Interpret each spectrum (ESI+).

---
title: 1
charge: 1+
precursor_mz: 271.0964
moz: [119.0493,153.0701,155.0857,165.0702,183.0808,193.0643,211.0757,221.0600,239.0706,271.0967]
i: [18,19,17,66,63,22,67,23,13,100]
annotation: ["C8H7O+","C12H9+","C12H11+","C13H9+","C13H11O+ (C3H4O3 lost)","C14H9O+ (C2H6O3 lost)","C14H11O2+ (C2H4O2 lost)","C15H9O2+ (CH6O2 lost)","C15H11O3+ (CH4O lost)","C16H15O4+ precursor"]
ID: Ion formula C16H15O4+; adduct and structure open. Likely class: Stilbenes. Estimated probability 1.00. Eluted at 158 s.

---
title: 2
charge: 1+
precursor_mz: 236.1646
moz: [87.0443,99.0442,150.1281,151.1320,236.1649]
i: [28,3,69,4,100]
annotation: ["C4H7O2+","C5H7O2+","C10H16N+ (C4H6O2 lost)",null,"C14H22NO2+ precursor"]
ID: Ion formula C14H22NO2+; adduct and structure open. Estimated probability 0.99. Eluted at 158 s.

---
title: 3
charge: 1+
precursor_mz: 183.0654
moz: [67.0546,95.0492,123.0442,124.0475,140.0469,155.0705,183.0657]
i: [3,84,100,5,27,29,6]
annotation: ["C5H7+","C6H7O+ (C3H4O3 lost)","C7H7O2+ (C2H4O2 lost)",null,"C7H8O3+•","C8H11O3+ (CO lost)","C9H11O4+ precursor"]
ID: C9H10O4, seen as [M+H]+. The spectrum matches Syringaldehyde, COc1cc(C=O)cc(OC)c1O (MSI level 2). Eluted at 158 s.

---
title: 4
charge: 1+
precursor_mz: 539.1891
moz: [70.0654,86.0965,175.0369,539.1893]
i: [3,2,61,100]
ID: Unassigned. Eluted at 158 s.

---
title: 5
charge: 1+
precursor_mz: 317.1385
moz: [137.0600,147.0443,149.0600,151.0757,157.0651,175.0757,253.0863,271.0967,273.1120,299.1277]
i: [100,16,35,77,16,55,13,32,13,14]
annotation: ["C8H9O2+","C9H7O2+","C9H9O2+","C9H11O2+","C11H9O+","C11H11O2+","C16H13O3+ (C2H8O2 lost)","C16H15O4+ (C2H6O lost)","C16H17O4+ (C2H4O lost)","C18H19O4+ (H2O lost)"]
ID: The ion is best explained as C18H21O5+. Eluted at 160 s.

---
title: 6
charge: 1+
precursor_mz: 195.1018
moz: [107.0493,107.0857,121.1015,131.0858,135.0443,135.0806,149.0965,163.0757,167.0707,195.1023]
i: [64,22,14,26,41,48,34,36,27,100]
annotation: ["C7H7O+ (C4H8O2 lost)","C8H11+ (C3H4O3 lost)","C9H13+ (C2H2O3 lost)","C10H11+ (CH2O2 + H2O lost)","C8H7O2+ (C3H8O lost)","C9H11O+ (C2H4O2 lost)","C10H13O+ (CH2O2 lost)","C10H11O2+ (CH4O lost)","C9H11O3+ (C2H4 lost)","C11H15O3+ precursor"]
ID: Ion formula C11H15O3+; adduct and structure open. Estimated probability 1.00. Eluted at 160 s.

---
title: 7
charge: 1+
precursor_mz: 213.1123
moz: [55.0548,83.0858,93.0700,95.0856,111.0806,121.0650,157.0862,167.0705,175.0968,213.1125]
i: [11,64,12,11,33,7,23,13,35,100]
annotation: ["C4H7+","C6H11+","C7H9+","C7H11+","C7H11O+","C8H9O+ (C3H8O3 lost)","C8H13O3+ (C3H4O lost)","C9H11O3+ (C2H6O lost)","C8H15O4+ (C3H2 lost)","C11H17O4+ precursor"]
ID: Ion formula C11H17O4+; adduct and structure open. Estimated probability 0.99. Eluted at 161 s.

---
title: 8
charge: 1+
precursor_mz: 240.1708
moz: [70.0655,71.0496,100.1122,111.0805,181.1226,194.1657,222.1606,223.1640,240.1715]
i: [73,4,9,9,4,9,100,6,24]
annotation: ["C4H8N+",null,"C6H14N+","C7H11O+","C11H17O2+ (CH5N3 lost)","C11H20N3+ (CH2O2 lost)","C12H20N3O+ (H2O lost)",null,"C12H22N3O2+ precursor"]
ID: C12H22N3O2+; most likely C12H21N3O2 as [M+H]+. No structure assigned. Estimated probability 0.86. Eluted at 161 s.

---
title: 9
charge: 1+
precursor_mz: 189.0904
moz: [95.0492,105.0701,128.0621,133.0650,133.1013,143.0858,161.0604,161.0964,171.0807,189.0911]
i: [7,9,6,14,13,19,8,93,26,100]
annotation: ["C6H7O+ (C6H6O lost)","C8H9+ (C4H4O2 lost)",null,"C9H9O+ (C3H4O lost)","C10H13+ (C2O2 lost)","C11H11+ (CH2O2 lost)","C10H9O2+ (C2H4 lost)","C11H13O+ (CO lost)","C12H11O+ (H2O lost)","C12H13O2+ precursor"]
ID: Ion formula C12H13O2+; adduct and structure open. Estimated probability 1.00. Eluted at 162 s.

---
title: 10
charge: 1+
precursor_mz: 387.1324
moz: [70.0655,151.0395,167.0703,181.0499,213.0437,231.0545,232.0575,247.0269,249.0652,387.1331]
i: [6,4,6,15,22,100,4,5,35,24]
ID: Not annotated. Eluted at 164 s.

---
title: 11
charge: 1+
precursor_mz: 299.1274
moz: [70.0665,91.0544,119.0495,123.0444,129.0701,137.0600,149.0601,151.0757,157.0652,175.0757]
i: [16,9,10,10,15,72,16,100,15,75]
annotation: [null,"C7H7+","C8H7O+","C7H7O2+","C10H9+","C8H9O2+","C9H9O2+","C9H11O2+","C11H9O+","C11H11O2+"]
ID: Formula C18H18O4 ([M+H]+), rings plus double bonds: 10. No structure assigned. Eluted at 164 s.

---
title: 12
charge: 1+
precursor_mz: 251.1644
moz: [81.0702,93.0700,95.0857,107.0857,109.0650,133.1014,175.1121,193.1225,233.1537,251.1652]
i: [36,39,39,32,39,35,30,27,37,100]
annotation: ["C6H9+","C7H9+","C7H11+","C8H11+","C7H9O+","C10H13+","C12H15O+ (C3H8O2 lost)","C12H17O2+ (C3H6O lost)","C15H21O2+ (H2O lost)","C15H23O3+ precursor"]
ID: Ion formula C15H23O3+; adduct and structure open. Estimated probability 1.00. Eluted at 165 s.

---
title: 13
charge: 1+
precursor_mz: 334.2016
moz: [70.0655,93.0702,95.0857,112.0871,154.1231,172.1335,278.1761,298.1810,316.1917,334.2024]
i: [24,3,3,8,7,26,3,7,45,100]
annotation: ["C4H8N+","C7H9+","C7H11+",null,"C9H16NO+","C9H18NO2+","C16H24NO3+ (C3H4O lost)","C19H24NO2+ (2 H2O lost)","C19H26NO3+ (H2O lost)","C19H28NO4+ precursor"]
ID: C19H28NO4+; most likely C19H27NO4 as [M+H]+. No structure assigned. Estimated probability 0.91. Eluted at 167 s.
Ranked candidates for C19H27NO4 [M+H]+: Drotebanol, COc1ccc2c(c1OC)C13CCN(C)C(C2)C1(O)CCC(O)C3 (0.41) | Methiosetin, CC(O)C1C(=O)C(=C(O)C2C(C)C=CC3CCCCC32)C(=O)N1C (0.14) | not listed (0.45)

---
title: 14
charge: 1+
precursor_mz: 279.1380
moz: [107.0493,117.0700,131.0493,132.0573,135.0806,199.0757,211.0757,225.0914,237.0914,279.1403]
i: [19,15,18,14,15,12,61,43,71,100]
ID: Unassigned. Eluted at 168 s.

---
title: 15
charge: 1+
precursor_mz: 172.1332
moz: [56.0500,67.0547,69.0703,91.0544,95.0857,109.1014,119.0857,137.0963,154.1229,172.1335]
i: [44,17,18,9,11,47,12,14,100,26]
annotation: ["C3H6N+","C5H7+","C5H9+","C7H7+ (C2H11NO2 lost)","C7H11+ (C2H7NO2 lost)","C8H13+ (CH5NO2 lost)","C9H11+ (2 H2O + NH3 lost)","C9H13O+ (H2O + NH3 lost)","C9H16NO+ (H2O lost)","C9H18NO2+ precursor"]
ID: Ion formula C9H18NO2+; adduct and structure open. Possibly formed in the source. Estimated probability 1.00. Eluted at 168 s.

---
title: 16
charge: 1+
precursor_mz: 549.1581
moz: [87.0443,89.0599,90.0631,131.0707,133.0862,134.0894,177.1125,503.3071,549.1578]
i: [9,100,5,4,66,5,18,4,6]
annotation: ["C4H7O2+","C4H9O2+",null,null,"C6H13O3+",null,"C8H17O4+",null,"C24H30NaO13+ precursor"]
ID: C24H30NaO13+; most likely C24H30O13 as [M+Na]+. No structure assigned. Estimated probability 0.95. Eluted at 170 s.
Ranked candidates for C24H30O13 [M+Na]+: COc1cc(C(=O)OCC2OC(Oc3c(OC)cc(CO)cc3OC)C(O)C(O)C2O)cc(OC)c1O (in silico) (0.17) | COc1cc(C(=O)OCC2OC(Oc3cc(OC)c(OC)c(OC)c3)C(O)C(O)C2O)cc(OC)c1O (0.05) | not listed (0.78)

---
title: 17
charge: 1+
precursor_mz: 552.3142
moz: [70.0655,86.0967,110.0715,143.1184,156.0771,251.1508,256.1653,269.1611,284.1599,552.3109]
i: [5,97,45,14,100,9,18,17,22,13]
annotation: ["C4H8N+","C5H12N+","C5H8N3+","C7H15N2O+","C6H10N3O2+","C12H19N4O2+","C12H22N3O3+","C12H21N4O3+",null,"C25H42N7O7+ precursor"]
ID: Ion formula C25H42N7O7+; adduct and structure open. Estimated probability 0.99. Eluted at 171 s.

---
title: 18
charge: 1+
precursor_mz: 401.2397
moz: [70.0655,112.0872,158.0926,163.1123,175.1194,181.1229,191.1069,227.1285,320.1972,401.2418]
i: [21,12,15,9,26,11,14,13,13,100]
annotation: ["C4H8N+","C5H10N3+","C6H12N3O2+","C11H15O+","C6H15N4O2+","C11H17O2+","C12H15O2+","C12H19O4+","C17H26N3O3+ (CH7NO3 lost)","C18H33N4O6+ precursor"]
ID: C18H33N4O6+; most likely C18H32N4O6 as [M+H]+. No structure assigned. Likely class: Carboxylic acids and derivatives. Estimated probability 0.98. Eluted at 171 s.

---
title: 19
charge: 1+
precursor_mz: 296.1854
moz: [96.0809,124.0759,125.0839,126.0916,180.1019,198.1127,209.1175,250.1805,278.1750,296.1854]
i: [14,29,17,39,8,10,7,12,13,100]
annotation: ["C6H10N+","C7H10NO+",null,"C7H12NO+","C10H14NO2+","C10H16NO3+ (C6H10O lost)","C12H17O3+ (C4H9NO lost)","C15H24NO2+ (CH2O2 lost)","C16H24NO3+ (H2O lost)","C16H26NO4+ precursor"]
ID: Ion formula C16H26NO4+; adduct and structure open. Estimated probability 0.99. Eluted at 172 s.

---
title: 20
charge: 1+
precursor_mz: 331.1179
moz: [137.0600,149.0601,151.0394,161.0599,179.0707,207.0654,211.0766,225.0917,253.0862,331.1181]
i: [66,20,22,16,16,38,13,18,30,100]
annotation: ["C8H9O2+","C9H9O2+","C8H7O3+","C10H9O2+","C10H11O3+","C11H11O4+","C14H11O2+","C15H13O2+","C16H13O3+ (C2H6O3 lost)","C18H19O6+ precursor"]
ID: C18H19O6+; most likely C18H18O6 as [M+H]+. No structure assigned. Estimated probability 0.75. Eluted at 174 s.

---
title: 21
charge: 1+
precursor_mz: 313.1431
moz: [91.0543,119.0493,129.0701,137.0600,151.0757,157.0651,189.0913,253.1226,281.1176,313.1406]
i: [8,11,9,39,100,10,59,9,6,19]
annotation: ["C7H7+","C8H7O+","C10H9+","C8H9O2+","C9H11O2+","C11H9O+","C12H13O2+",null,"C18H17O3+ (CH4O lost)","C19H21O4+ precursor"]
ID: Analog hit: 1-(4-hydroxy-3-methoxyphenyl)-6-methoxy-2,3-dimethyl-3,4-dihydro-1H-naphthalene-2,7-diol | COc1cc(C2c3cc(O)c(OC)cc3CC(C)C2(C)O)ccc1O | [M+H-H2O]+ | delta -14.0157 | -CH2. Ion formula C19H21O4+. Treat the relationship as a lead only. Eluted at 177 s.

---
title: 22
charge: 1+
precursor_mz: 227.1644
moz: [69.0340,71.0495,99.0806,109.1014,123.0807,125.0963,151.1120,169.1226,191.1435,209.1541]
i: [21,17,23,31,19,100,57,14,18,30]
annotation: ["C4H5O+","C4H7O+","C6H11O+","C8H13+","C8H11O+","C8H13O+","C10H15O+ (C3H8O2 lost)","C10H17O2+ (C3H6O lost)","C13H19O+ (2 H2O lost)","C13H21O2+ (H2O lost)"]
ID: C13H23O3+; most likely C13H22O3 as [M+H]+. No structure assigned. Estimated probability 0.96. Eluted at 179 s.

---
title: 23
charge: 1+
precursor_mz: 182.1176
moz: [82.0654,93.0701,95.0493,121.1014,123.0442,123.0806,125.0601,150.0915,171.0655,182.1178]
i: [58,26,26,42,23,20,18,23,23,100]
annotation: ["C5H8N+","C7H9+ (C3H7NO2 lost)","C6H7O+ (C4H9NO lost)","C9H13+ (CH3NO2 lost)","C7H7O2+ (C3H9N lost)","C8H11O+ (C2H5NO lost)","C7H9O2+ (C3H7N lost)","C9H12NO+ (CH4O lost)",null,"C10H16NO2+ precursor"]
ID: Ion formula C10H16NO2+; adduct and structure open. Estimated probability 1.00. Eluted at 184 s.

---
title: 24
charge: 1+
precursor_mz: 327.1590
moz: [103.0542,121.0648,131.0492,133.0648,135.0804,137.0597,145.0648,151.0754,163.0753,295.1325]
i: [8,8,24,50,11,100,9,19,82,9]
annotation: ["C8H7+","C8H9O+","C9H7O+","C9H9O+","C9H11O+","C8H9O2+","C10H9O+","C9H11O2+","C10H11O2+","C19H19O3+ (CH4O lost)"]
ID: Ion formula C20H23O4+; adduct and structure open. Estimated probability 1.00. Eluted at 185 s.
Ranked candidates: Secoisolariciresinol, COc1cc(CC(CO)C(CO)Cc2ccc(O)c(OC)c2)ccc1O as [M+H-2H2O]+ (0.30) | COc1ccc2c(c1)CC(C1COc3ccc(OC)cc3C1)CO2 as [M+H]+ (0.03) | not listed (0.67)

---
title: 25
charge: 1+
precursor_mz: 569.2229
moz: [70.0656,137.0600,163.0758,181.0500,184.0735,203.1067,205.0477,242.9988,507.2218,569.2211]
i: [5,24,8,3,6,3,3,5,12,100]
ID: No annotation. Eluted at 185 s.

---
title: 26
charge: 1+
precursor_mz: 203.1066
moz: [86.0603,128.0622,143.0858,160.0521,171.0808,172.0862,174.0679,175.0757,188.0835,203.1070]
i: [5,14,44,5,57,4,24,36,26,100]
annotation: [null,"C10H8+•","C11H11+ (C2H4O2 lost)",null,"C12H11O+ (CH4O lost)",null,"C11H10O2+•","C11H11O2+ (C2H4 lost)","C12H12O2+•","C13H15O2+ precursor"]
ID: Ion formula C13H15O2+; adduct and structure open. Estimated probability 1.00. Eluted at 186 s.

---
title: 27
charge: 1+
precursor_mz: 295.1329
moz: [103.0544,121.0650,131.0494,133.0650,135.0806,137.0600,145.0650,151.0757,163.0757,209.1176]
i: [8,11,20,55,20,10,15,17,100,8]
annotation: ["C8H7+","C8H9O+","C9H7O+","C9H9O+","C9H11O+","C8H9O2+","C10H9O+","C9H11O2+","C10H11O2+",null]
ID: Ion formula C19H19O3+; adduct and structure open. Estimated probability 0.99. Eluted at 187 s.

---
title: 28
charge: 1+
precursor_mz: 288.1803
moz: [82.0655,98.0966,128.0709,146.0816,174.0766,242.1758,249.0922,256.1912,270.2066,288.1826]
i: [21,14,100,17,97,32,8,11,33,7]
annotation: ["C5H8N+","C6H12N+","C6H10NO2+","C6H12NO3+","C7H12NO4+","C13H24NO3+ (CH2O2 lost)",null,null,null,"C14H26NO5+ precursor"]
ID: C14H26NO5+; most likely C14H25NO5 as [M+H]+. No structure assigned. Estimated probability 0.95. Eluted at 188 s.

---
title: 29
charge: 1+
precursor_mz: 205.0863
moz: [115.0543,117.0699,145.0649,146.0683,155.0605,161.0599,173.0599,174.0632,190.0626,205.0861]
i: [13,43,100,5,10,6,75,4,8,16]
annotation: ["C9H7+ (C3H6O3 lost)","C9H9+ (C3H4O3 lost)","C10H9O+ (C2H4O2 lost)",null,null,"C10H9O2+ (C2H4O lost)","C11H9O2+ (CH4O lost)",null,null,"C12H13O3+ precursor"]
ID: Ion formula C12H13O3+; adduct and structure open. Estimated probability 1.00. Eluted at 190 s.

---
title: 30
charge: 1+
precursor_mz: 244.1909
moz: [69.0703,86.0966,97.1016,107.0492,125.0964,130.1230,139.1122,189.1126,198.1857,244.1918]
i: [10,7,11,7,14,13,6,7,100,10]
annotation: ["C5H9+","C5H12N+","C7H13+","C7H7O+","C8H13O+","C7H16NO+","C9H15O+",null,"C12H24NO+ (CH2O2 lost)","C13H26NO3+ precursor"]
ID: C13H26NO3+; most likely C13H25NO3 as [M+H]+. No structure assigned. Estimated probability 0.94. Eluted at 191 s.

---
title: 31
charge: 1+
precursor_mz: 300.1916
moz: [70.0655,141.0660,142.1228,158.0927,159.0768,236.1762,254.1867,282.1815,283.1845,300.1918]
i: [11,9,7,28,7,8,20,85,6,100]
annotation: ["C4H8N+","C6H9N2O2+","C8H16NO+","C6H12N3O2+","C6H11N2O3+","C13H22N3O+ (CH2O2 + H2O lost)","C13H24N3O2+ (CH2O2 lost)","C14H24N3O3+ (H2O lost)",null,"C14H26N3O4+ precursor"]
ID: C14H26N3O4+; most likely C14H25N3O4 as [M+H]+. No structure assigned. Estimated probability 0.75. Eluted at 194 s.

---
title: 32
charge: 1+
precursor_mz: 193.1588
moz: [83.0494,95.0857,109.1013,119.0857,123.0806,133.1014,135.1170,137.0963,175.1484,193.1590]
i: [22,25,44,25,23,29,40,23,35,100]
annotation: ["C5H7O+","C7H11+ (C6H10O lost)","C8H13+ (C5H8O lost)","C9H11+ (C4H10O lost)","C8H11O+ (C5H10 lost)","C10H13+ (C3H8O lost)","C10H15+ (C3H6O lost)","C9H13O+ (C4H8 lost)","C13H19+ (H2O lost)","C13H21O+ precursor"]
ID: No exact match. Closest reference: 12-Hydroxy lauric acid, O=C(O)CCCCCCCCCCCO ([M+H-2H2O]+ 181.1587), shifted by +12.0000 (+C). That gives C13H21O+. The scaffold is a hypothesis. Eluted at 194 s.

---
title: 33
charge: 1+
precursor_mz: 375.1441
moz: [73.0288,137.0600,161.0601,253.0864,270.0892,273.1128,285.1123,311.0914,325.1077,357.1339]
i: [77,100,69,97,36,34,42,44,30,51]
annotation: ["C3H5O2+","C8H9O2+","C10H9O2+","C16H13O3+","C16H14O4+•","C16H17O4+","C17H17O4+ (C3H6O3 lost)","C18H15O5+ (C2H8O2 lost)","C19H17O5+ (CH6O2 lost)","C20H21O6+ (H2O lost)"]
ID: Ion formula C20H23O7+; adduct and structure open. Estimated probability 0.99. Eluted at 198 s.

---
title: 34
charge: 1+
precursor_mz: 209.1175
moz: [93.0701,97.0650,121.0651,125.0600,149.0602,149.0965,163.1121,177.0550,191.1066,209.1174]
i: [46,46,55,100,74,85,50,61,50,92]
annotation: ["C7H9+","C6H9O+","C8H9O+ (C4H8O2 lost)","C7H9O2+ (C5H8O lost)","C9H9O2+ (C3H8O lost)","C10H13O+ (C2H4O2 lost)","C11H15O+ (CH2O2 lost)",null,"C12H15O2+ (H2O lost)","C12H17O3+ precursor"]
ID: Ion formula C12H17O3+; adduct and structure open. Estimated probability 0.99. Eluted at 199 s.

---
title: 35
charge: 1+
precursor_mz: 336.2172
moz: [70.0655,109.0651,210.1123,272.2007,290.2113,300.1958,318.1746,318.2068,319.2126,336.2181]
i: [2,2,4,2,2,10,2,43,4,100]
annotation: ["C4H8N+",null,"C11H16NO3+","C18H26NO+ (CH2O2 + H2O lost)","C18H28NO2+ (CH2O2 lost)","C19H26NO2+ (2 H2O lost)",null,"C19H28NO3+ (H2O lost)",null,"C19H30NO4+ precursor"]
ID: C19H30NO4+; most likely C19H29NO4 as [M+H]+. No structure assigned. Estimated probability 0.86. Eluted at 201 s.
Ranked candidates for C19H29NO4 [M+H]+: Cinnabaramide A, CCCCCCC1C(=O)NC2(C(O)C3C=CCCC3)C(=O)OC12C (0.28) | not listed (0.72)

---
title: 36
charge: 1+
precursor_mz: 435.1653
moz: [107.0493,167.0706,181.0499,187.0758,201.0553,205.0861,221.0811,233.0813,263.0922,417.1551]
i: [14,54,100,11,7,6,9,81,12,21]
annotation: ["C7H7O+","C9H11O3+","C9H9O4+","C12H11O2+","C12H9O3+","C12H13O3+","C12H13O4+","C13H13O4+","C14H15O5+","C22H25O8+ (H2O lost)"]
ID: C22H27O9+; most likely C22H26O9 as [M+H]+. No structure assigned. Likely class: Furanoid lignans. Estimated probability 0.98. Eluted at 205 s.
Ranked candidates for C22H26O9 [M+H]+: Ciwujiatone, COc1cc(C(=O)C2COC(c3cc(OC)c(O)c(OC)c3)C2CO)cc(OC)c1O (0.45) | COc1cc(C2OCC3C2COC3(O)c2cc(OC)c(O)c(OC)c2)cc(OC)c1O (in silico) (0.03) | not listed (0.52)

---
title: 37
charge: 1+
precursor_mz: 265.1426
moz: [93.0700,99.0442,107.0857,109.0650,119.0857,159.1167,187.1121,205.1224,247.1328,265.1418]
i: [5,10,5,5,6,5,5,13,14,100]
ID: Unknown. Eluted at 209 s.

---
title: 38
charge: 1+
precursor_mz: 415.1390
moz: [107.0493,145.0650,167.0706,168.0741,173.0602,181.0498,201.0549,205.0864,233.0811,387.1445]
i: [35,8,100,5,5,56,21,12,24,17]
annotation: ["C7H7O+","C10H9O+","C9H11O3+",null,"C11H9O2+","C9H9O4+","C12H9O3+","C12H13O3+","C13H13O4+","C21H23O7+ (CO lost)"]
ID: Ion formula C22H23O8+; adduct and structure open. Estimated probability 0.99. Eluted at 210 s.
Ranked candidates: COc1cc(C=C(C=O)C(C=O)=Cc2cc(OC)c(O)c(OC)c2)cc(OC)c1O as [M+H]+ (0.19) | C=C(C(=O)c1cc(OC)c(O)c(OC)c1)C(CO)C(=O)c1cc(OC)c(O)c(OC)c1 as [M+H-H2O]+ (0.07) | COc1cc(C2OC(=O)C3C(c4cc(OC)c(O)c(OC)c4)OCC23)cc(OC)c1O as [M+H-H2O]+ (in silico) (0.04) | not listed (0.70)

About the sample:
Organism: Homo sapiens
MS platform: Q Exactive
Run details: method: C18 RP-UHPLC Q Exactive positive; swab type: S3; extract: 50% methanol; material: feces
Dataset: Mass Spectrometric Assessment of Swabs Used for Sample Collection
